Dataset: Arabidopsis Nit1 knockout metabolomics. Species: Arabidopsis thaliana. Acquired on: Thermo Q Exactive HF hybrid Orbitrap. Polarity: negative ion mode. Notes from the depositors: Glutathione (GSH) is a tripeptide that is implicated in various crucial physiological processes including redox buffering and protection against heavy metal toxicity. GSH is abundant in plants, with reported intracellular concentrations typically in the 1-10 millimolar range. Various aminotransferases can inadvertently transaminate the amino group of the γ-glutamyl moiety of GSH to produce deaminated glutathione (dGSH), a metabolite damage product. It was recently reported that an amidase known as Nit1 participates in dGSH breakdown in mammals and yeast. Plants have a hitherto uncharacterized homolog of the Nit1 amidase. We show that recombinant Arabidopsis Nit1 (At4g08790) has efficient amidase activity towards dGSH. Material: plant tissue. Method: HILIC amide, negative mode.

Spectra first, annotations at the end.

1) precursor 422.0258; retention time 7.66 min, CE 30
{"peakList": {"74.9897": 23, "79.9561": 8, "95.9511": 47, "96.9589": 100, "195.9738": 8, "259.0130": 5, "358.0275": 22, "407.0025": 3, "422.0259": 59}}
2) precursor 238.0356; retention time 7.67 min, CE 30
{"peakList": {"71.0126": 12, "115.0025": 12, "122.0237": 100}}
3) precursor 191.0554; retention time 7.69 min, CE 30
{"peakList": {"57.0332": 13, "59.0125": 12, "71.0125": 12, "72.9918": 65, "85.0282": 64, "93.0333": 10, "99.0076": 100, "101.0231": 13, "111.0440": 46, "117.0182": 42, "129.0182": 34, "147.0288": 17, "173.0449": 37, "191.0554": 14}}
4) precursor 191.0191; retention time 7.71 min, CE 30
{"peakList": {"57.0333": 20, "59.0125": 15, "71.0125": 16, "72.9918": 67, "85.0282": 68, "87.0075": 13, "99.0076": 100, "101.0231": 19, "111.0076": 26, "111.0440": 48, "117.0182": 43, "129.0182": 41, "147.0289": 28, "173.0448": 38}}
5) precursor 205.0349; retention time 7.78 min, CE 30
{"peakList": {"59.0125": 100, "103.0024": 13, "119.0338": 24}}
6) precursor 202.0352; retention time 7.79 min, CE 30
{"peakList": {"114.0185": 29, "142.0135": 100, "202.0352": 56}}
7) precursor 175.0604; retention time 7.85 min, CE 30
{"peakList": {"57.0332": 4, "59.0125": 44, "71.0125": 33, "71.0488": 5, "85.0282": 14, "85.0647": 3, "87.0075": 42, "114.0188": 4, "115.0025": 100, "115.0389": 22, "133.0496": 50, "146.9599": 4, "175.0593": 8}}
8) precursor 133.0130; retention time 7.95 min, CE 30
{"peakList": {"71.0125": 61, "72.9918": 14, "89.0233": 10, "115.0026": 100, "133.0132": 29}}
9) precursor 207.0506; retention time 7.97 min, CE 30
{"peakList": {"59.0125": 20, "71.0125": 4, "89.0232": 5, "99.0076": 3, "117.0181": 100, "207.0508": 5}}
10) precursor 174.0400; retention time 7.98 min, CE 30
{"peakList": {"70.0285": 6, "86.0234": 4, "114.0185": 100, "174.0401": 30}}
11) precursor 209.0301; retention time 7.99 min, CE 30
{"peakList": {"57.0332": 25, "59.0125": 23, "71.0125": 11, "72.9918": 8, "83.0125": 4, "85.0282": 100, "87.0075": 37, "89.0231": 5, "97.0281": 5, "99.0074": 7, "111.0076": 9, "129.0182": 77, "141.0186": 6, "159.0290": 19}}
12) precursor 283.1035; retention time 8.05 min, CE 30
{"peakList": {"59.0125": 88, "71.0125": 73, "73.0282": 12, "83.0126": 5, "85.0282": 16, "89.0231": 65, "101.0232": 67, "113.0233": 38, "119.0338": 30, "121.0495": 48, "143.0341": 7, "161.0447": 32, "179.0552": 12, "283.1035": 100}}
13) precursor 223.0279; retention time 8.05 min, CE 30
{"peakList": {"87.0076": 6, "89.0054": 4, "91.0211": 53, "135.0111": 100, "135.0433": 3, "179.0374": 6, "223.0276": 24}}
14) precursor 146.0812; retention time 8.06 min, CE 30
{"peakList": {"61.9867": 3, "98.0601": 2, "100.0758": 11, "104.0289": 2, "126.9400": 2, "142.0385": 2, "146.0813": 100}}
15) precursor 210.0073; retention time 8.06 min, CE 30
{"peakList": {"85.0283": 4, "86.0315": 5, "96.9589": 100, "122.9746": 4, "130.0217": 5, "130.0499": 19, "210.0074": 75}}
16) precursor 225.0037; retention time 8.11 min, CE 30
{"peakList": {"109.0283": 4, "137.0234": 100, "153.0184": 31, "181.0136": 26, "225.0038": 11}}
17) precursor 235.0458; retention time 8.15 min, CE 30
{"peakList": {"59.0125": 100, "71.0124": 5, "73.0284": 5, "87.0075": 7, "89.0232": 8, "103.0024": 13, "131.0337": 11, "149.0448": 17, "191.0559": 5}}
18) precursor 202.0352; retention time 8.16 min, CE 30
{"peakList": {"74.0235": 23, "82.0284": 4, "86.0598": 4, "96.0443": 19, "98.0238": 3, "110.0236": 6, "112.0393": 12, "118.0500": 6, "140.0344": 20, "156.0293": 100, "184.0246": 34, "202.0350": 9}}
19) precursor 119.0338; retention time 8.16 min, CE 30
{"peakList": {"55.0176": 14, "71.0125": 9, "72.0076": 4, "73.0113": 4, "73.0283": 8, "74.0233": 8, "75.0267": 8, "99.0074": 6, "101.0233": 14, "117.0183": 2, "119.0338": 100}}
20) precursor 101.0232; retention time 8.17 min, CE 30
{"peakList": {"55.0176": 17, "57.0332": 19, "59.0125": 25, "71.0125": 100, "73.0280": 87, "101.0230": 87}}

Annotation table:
1 (422.0258): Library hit: Glucoiberin; C11H21NO10S3; [M-H]-; CS(=O)CCCC(=NOS(=O)(=O)O)SC1OC(CO)C(O)C(O)C1O.
Peaks:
74.9897 C2H3OS-
96.9589 HO4S- hydrogen sulfate
195.9738 C4H6NO4S2-
422.0259 C11H20NO10S3- (precursor)
2 (238.0356): Likely formula C10H9NO6 ([M-H]-, ion C10H8NO6-).
Peaks:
71.0126 C3H3O2- loss of C7H5NO4
115.0025 C4H3O4- loss of C6H5NO2
122.0237 C6H4NO2- loss of C4H4O4
3 (191.0554): Composition C7H11O6-; not identified further.
Peaks:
57.0332 C3H5O- loss of C4H6O5
59.0125 C2H3O2- loss of C5H8O4
71.0125 C3H3O2- loss of C4H8O4
72.9918 C2HO3- loss of C5H10O3
85.0282 C4H5O2- loss of C3H6O4
93.0333 C6H5O- loss of CH6O5
99.0076 C4H3O3- loss of C3H8O3
101.0231 C4H5O3- loss of C3H6O3
111.0440 C6H7O2- loss of CH4O4
117.0182 C4H5O4- loss of C3H6O2
129.0182 C5H5O4- loss of C2H6O2
147.0288 C5H7O5- loss of C2H4O
173.0449 C7H9O5- loss of H2O
191.0554 C7H11O6- (precursor)
4 (191.0191): Composition C6H7O7-; not identified further. Confidence 0.99.
Peaks:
57.0333 C3H5O- loss of C3H2O6
59.0125 C2H3O2- loss of C4H4O5
71.0125 C3H3O2- loss of C3H4O5
72.9918 C2HO3- loss of C4H6O4
85.0282 C4H5O2- loss of C2H2O5
87.0075 C3H3O3- loss of C3H4O4
99.0076 C4H3O3- loss of C2H4O4
101.0231 C4H5O3- loss of C2H2O4
111.0076 C5H3O3- loss of CH4O4
117.0182 C4H5O4- loss of C2H2O3
129.0182 C5H5O4- loss of CH2O3
147.0289 C5H7O5- loss of CO2
5 (205.0349): Likely formula C7H10O7 ([M-H]-, ion C7H9O7-).
Peaks:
59.0125 C2H3O2- loss of C5H6O5
103.0024 C3H3O4- loss of C4H6O3
119.0338 C4H7O4- loss of C3H2O3
6 (202.0352): Ion formula probably C7H8NO6-.
Peaks:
114.0185 C4H4NO3- loss of C3H4O3
142.0135 C5H4NO4- loss of C2H4O2
202.0352 C7H8NO6- (precursor)
7 (175.0604): Composition C7H11O5-; not identified further.
Peaks:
59.0125 C2H3O2- loss of C5H8O3
71.0125 C3H3O2- loss of C4H8O3
71.0488 C4H7O- loss of C3H4O4
85.0282 C4H5O2- loss of C3H6O3
87.0075 C3H3O3- loss of C4H8O2
115.0025 C4H3O4- loss of C3H8O
115.0389 C5H7O3- loss of C2H4O2
133.0496 C5H9O4- loss of C2H2O
175.0593 C7H11O5- (precursor)
8 (133.0130): Composition C4H5O5-; not identified further. Confidence 0.92.
Peaks:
71.0125 C3H3O2- loss of CH2O3
72.9918 C2HO3- loss of C2H4O2
89.0233 C3H5O3- loss of CO2
115.0026 C4H3O4- loss of H2O
133.0132 C4H5O5- (precursor)
9 (207.0506): Composition C7H11O7-; not identified further.
Peaks:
59.0125 C2H3O2- loss of C5H8O5
71.0125 C3H3O2- loss of C4H8O5
89.0232 C3H5O3- loss of C4H6O4
117.0181 C4H5O4- loss of C3H6O3
207.0508 C7H11O7- (precursor)
10 (174.0400): Composition C6H8NO5-; not identified further. Confidence 0.99.
Peaks:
70.0285 C3H4NO- loss of C3H4O4
114.0185 C4H4NO3- loss of C2H4O2
174.0401 C6H8NO5- (precursor)
11 (209.0301): Composition C6H9O8-; not identified further.
Peaks:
57.0332 C3H5O- loss of C3H4O7
59.0125 C2H3O2- loss of C4H6O6
71.0125 C3H3O2- loss of C3H6O6
72.9918 C2HO3- loss of C4H8O5
85.0282 C4H5O2- loss of C2H4O6
87.0075 C3H3O3- loss of C3H6O5
89.0231 C3H5O3- loss of C3H4O5
97.0281 C5H5O2- loss of CH4O6
99.0074 C4H3O3- loss of C2H6O5
111.0076 C5H3O3- loss of CH6O5
129.0182 C5H5O4- loss of CH4O4
12 (283.1035): Level 3: related to the [M-H]- ion of Trehalose, OCC1OC(OC2OC(CO)C(O)C(O)C2O)C(O)C(O)C1O, with -C2H2O2 (-58.0055 Da). (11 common, 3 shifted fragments) Formula C10H20O9, [M-H]-.
Peaks:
59.0125 C2H3O2-
71.0125 C3H3O2-
73.0282 C3H5O2-
83.0126 C4H3O2-
85.0282 C4H5O2- loss of C6H14O7
89.0231 C3H5O3- loss of C7H14O6
101.0232 C4H5O3- loss of C6H14O6
113.0233 C5H5O3- loss of C5H14O6
119.0338 C4H7O4- loss of C6H12O5
121.0495 C4H9O4- loss of C6H10O5
143.0341 C6H7O4- loss of C4H12O5
161.0447 C6H9O5- loss of C4H10O4
179.0552 C6H11O6- loss of C4H8O3
283.1035 C10H19O9- (precursor)
13 (223.0279): Likely formula C7H12O6S ([M-H]-, ion C7H11O6S-). Confidence 0.91.
Ranked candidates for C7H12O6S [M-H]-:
O=C(O)C(O)CCSCC(O)C(=O)O (in silico) 0.14
none of these 0.86
Peaks:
87.0076 C3H3O3- loss of C4H8O3S
89.0054 C3H5OS- loss of C4H6O5
91.0211 C3H7OS- loss of C4H4O5
135.0111 C4H7O3S- loss of C3H4O3
179.0374 C6H11O4S- loss of CO2
223.0276 C7H11O6S- (precursor)
14 (146.0812): Composition C6H12NO3-; not identified further.
Peaks:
98.0601 C5H8NO- loss of CH4O2
100.0758 C5H10NO- loss of CH2O2
146.0813 C6H12NO3- (precursor)
15 (210.0073): Likely formula C5H9NO6S ([M-H]-, ion C5H8NO6S-). Confidence 0.72.
Peaks:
96.9589 HO4S- loss of C5H7NO2
122.9746 C2H3O4S- loss of C3H5NO2
130.0499 C5H8NO3- loss of SO3
210.0074 C5H8NO6S- (precursor)
16 (225.0037): Composition C9H5O7-; not identified further. Confidence 1.00.
Peaks:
137.0234 C7H5O3- loss of C2O4
153.0184 C7H5O4- loss of C2O3
181.0136 C8H5O5- loss of CO2
225.0038 C9H5O7- (precursor)
17 (235.0458): Likely formula C8H12O8 ([M-H]-, ion C8H11O8-).
Peaks:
59.0125 C2H3O2- loss of C6H8O6
71.0124 C3H3O2- loss of C5H8O6
73.0284 C3H5O2- loss of C5H6O6
87.0075 C3H3O3- loss of C5H8O5
89.0232 C3H5O3- loss of C5H6O5
103.0024 C3H3O4- loss of C5H8O4
131.0337 C5H7O4- loss of C3H4O4
149.0448 C5H9O5- loss of C3H2O3
18 (202.0352): Composition C7H8NO6-; not identified further. Likely class: Carboxylic acids and derivatives. Confidence 1.00.
Peaks:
74.0235 C2H4NO2- loss of C5H4O4
82.0284 C4H4NO- loss of C3H4O5
86.0598 C4H8NO- loss of C3O5
96.0443 C5H6NO- loss of C2H2O5
110.0236 C5H4NO2- loss of C2H4O4
112.0393 C5H6NO2- loss of C2H2O4
118.0500 C4H8NO3- loss of C3O3
140.0344 C6H6NO3- loss of CH2O3
156.0293 C6H6NO4- loss of CH2O2
184.0246 C7H6NO5- loss of H2O
202.0350 C7H8NO6- (precursor)
19 (119.0338): Composition C4H7O4-; not identified further. Confidence 0.92.
Peaks:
55.0176 C3H3O- loss of CH2O2 + H2O
71.0125 C3H3O2- loss of CH4O2
73.0283 C3H5O2- loss of CH2O2
101.0233 C4H5O3- loss of H2O
119.0338 C4H7O4- (precursor)
20 (101.0232): Composition C4H5O3-; not identified further. Confidence 0.91.
Peaks:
55.0176 C3H3O- loss of CH2O2
57.0332 C3H5O- loss of CO2
59.0125 C2H3O2- loss of C2H2O
71.0125 C3H3O2- loss of CH2O
73.0280 C3H5O2- loss of CO
101.0230 C4H5O3- (precursor)
